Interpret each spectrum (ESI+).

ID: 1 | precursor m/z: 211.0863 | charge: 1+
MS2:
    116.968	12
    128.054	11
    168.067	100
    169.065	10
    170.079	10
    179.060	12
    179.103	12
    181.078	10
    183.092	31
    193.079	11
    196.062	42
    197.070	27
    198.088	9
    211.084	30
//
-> Likely formula C13H10N2O ([M+H]+, ion C13H11N2O+). RT 2.1 min.
Candidates, with the chance of each: Pyocyanin, C[n+]1c2ccccc2nc2c([O-])cccc21 as [M+H]+ (0.35); 1-Methoxyphenazine, COc1cccc2nc3ccccc3nc12 as [M+H]+ (0.12); C[n+]1c2ccccc2nc2cc(O)ccc21 as [M]+ (0.11); none of these (0.42)
Assigned peaks: 168.067: C11H8N2+•; 169.065: C12H9O+ loss of CH2N2; 179.060: C12H7N2+ loss of CH4O; 183.092: C12H11N2+ loss of CO; 196.062: C12H8N2O+•; 197.070: C12H9N2O+ loss of CH2

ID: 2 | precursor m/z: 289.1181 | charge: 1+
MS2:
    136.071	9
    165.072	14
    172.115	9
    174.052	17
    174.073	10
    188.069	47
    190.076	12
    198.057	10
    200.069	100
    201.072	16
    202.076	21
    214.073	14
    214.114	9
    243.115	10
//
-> Likely formula C15H16N2O4 ([M+H]+, ion C15H17N2O4+). RT 3.0 min.
Assigned peaks: 188.069: C11H10NO2+ loss of C4H7NO2; 200.069: C12H10NO2+ loss of C3H7NO2; 214.073: C12H10N2O2+•

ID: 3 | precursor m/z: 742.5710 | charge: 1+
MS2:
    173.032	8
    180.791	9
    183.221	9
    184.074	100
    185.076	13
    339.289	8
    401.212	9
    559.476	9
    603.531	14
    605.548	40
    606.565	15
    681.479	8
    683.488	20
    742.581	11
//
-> ether phosphatidylcholine; PC O-34:3; C42H80NO7P; [M+H]+. RT 8.7 min.
Assigned peaks: 184.074: C5H15NO4P+; 339.289: C21H39O3+; 603.531: C39H71O4+ loss of C3H10NO3P; 605.548: C39H73O4+ loss of C3H8NO3P; 742.581: C42H81NO7P+ precursor

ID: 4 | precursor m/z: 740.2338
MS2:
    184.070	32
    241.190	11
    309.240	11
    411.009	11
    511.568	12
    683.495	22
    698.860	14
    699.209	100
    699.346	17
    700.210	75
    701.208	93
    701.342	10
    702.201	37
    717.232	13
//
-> No confident match or formula. RT 9.5 min.

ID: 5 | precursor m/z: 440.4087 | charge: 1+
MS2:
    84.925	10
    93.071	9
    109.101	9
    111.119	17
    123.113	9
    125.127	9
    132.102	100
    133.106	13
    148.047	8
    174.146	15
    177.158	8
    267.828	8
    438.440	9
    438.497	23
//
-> The ion is C27H54NO3+. RT 9.7 min.
Assigned peaks: 93.071: C7H9+; 109.101: C8H13+; 132.102: C6H14NO2+

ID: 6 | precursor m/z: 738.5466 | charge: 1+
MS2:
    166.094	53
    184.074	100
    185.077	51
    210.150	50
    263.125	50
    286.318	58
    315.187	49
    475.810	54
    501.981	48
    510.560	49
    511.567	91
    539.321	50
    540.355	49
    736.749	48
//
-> Lipid: PC O-34:5 (C42H76NO7P, [M+H]+). RT 9.9 min.
Assigned peaks: 184.074: C5H15NO4P+; 510.560: C34H72NO+; 540.355: C30H53O6P+•

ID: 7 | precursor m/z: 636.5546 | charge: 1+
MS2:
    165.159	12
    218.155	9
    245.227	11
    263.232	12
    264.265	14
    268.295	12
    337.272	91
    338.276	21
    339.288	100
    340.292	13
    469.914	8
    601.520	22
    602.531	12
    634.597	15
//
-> diacylglycerol; DG 18:1_18:2; C39H70O5; [M+NH4]+. RT 11.7 min.
Assigned peaks: 218.155: C14H20NO+; 245.227: C18H29+; 337.272: C21H37O3+; 339.288: C21H39O3+; 601.520: C39H69O4+ loss of H2O + NH3

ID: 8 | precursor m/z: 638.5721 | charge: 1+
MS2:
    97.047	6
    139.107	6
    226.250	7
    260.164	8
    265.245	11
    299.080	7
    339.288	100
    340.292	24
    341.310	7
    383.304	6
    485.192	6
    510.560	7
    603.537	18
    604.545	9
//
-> Level 3: DG 18:1_18:1 | C39H72O5 | [M+NH4]+. RT 12.6 min.
Assigned peaks: 260.164: C16H22NO2+; 339.288: C21H39O3+; 510.560: C34H72NO+ loss of C5H4O4; 603.537: C39H71O4+ loss of H2O + NH3

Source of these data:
Organism listed for the study: Pseudomonas aeruginosa group
Acquired on: maXis
Setting: pH 5
Health: cystic fibrosis
Material: sputum culture in artificial CF medium
Title: WinCF pH Experiments
Accession: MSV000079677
